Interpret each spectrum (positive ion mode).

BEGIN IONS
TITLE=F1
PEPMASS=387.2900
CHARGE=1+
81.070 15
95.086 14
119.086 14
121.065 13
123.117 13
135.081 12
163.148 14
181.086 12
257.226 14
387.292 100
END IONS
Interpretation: Composition C25H39O3+; not identified further. Estimated probability 0.98. Eluted at 11.5 min.
Fragment ions: 81.070 C6H9+; 95.086 C7H11+; 119.086 C9H11+; 121.065 C8H9O+; 123.117 C9H15+; 135.081 C9H11O+; 163.148 C12H19+; 181.086 C10H13O3+; 257.226 C19H29+ (C6H10O3 lost); 387.292 precursor

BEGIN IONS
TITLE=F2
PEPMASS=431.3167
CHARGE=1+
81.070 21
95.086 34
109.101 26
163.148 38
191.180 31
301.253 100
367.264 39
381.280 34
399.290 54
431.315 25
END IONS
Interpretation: Tentative composition C27H43O4+. Estimated probability 0.89. Eluted at 11.6 min.
Fragment ions: 81.070 C6H9+; 95.086 C7H11+; 109.101 C8H13+; 163.148 C12H19+; 191.180 C14H23+; 301.253 C21H33O+ (C6H10O3 lost); 367.264 C25H35O2+ (C2H8O2 lost); 381.280 C26H37O2+ (CH6O2 lost); 399.290 C26H39O3+ (CH4O lost); 431.315 precursor

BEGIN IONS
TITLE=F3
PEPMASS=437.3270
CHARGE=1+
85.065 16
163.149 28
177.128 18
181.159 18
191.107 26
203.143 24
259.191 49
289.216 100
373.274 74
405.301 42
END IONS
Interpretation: Likely formula C26H44O5 ([M+H]+, ion C26H45O5+). Estimated probability 0.85. Eluted at 11.6 min.
Fragment ions: 85.065 C5H9O+; 163.149 C12H19+; 177.128 C12H17O+; 181.159 C12H21O+; 191.107 C12H15O2+; 203.143 C14H19O+; 259.191 C14H27O4+ (C12H18O lost); 289.216 C19H29O2+ (C7H16O3 lost); 373.274 C24H37O3+ (C2H8O2 lost); 405.301 C25H41O4+ (CH4O lost)

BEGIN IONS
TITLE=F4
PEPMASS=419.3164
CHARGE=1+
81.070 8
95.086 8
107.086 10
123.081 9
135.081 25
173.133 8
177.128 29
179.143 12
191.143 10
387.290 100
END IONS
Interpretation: Composition C26H43O4+; not identified further. Estimated probability 1.00. Eluted at 11.5 min.
Fragment ions: 81.070 C6H9+; 95.086 C7H11+; 107.086 C8H11+; 123.081 C8H11O+; 135.081 C9H11O+; 173.133 C13H17+; 177.128 C12H17O+; 179.143 C12H19O+; 191.143 C13H19O+; 387.290 C25H39O3+ (CH4O lost)

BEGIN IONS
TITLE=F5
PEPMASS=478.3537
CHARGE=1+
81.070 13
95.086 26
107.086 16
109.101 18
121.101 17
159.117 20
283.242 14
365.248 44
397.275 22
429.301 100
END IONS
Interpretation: Composition C28H48NO5+; not identified further. Estimated probability 1.00. Eluted at 11.4 min.
Fragment ions: 81.070 C6H9+; 95.086 C7H11+; 107.086 C8H11+; 109.101 C8H13+; 121.101 C9H13+; 159.117 C12H15+; 283.242 C21H31+ (C7H17NO5 lost); 365.248 C25H33O2+ (C3H15NO3 lost); 397.275 C26H37O3+ (C2H11NO2 lost); 429.301 C27H41O4+ (CH7NO lost)

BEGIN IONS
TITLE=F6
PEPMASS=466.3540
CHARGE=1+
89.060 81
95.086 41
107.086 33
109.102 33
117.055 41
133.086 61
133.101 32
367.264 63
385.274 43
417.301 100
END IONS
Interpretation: Likely formula C27H44O5 ([M+NH4]+, ion C27H48NO5+). Estimated probability 0.97. Eluted at 11.5 min.
Fragment ions: 95.086 C7H11+; 107.086 C8H11+; 109.102 C8H13+; 117.055 C5H9O3+; 133.101 C10H13+; 367.264 C25H35O2+ (C2H13NO3 lost); 385.274 C25H37O3+ (C2H11NO2 lost); 417.301 C26H41O4+ (CH7NO lost)

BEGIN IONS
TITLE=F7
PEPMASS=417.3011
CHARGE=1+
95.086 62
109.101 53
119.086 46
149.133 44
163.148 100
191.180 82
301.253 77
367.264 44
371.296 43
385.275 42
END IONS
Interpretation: Composition C26H41O4+; not identified further. Estimated probability 1.00. May be an in-source fragment of F6. Eluted at 11.4 min.
Fragment ions: 95.086 C7H11+; 109.101 C8H13+; 119.086 C9H11+; 149.133 C11H17+; 163.148 C12H19+; 191.180 C14H23+; 301.253 C21H33O+ (C5H8O3 lost); 367.264 C25H35O2+ (CH6O2 lost); 371.296 C25H39O2+ (CH2O2 lost); 385.275 C25H37O3+ (CH4O lost)

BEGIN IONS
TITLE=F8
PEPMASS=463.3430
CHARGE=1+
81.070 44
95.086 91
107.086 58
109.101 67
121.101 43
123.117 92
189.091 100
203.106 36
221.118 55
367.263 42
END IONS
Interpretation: Tentative composition C28H47O5+. Estimated probability 0.71. Eluted at 11.6 min.
Fragment ions: 81.070 C6H9+; 95.086 C7H11+; 107.086 C8H11+; 109.101 C8H13+; 121.101 C9H13+; 123.117 C9H15+; 189.091 C12H13O2+; 221.118 C13H17O3+; 367.263 C25H35O2+ (C3H12O3 lost)

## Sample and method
Source given for the study: environmental samples
Acquired on: Q Exactive
Study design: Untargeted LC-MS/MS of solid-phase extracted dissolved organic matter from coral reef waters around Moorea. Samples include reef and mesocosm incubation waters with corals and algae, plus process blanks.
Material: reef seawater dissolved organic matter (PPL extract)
Setting: coral reef, Moorea
Extract: solid-phase extraction (PPL)
Title: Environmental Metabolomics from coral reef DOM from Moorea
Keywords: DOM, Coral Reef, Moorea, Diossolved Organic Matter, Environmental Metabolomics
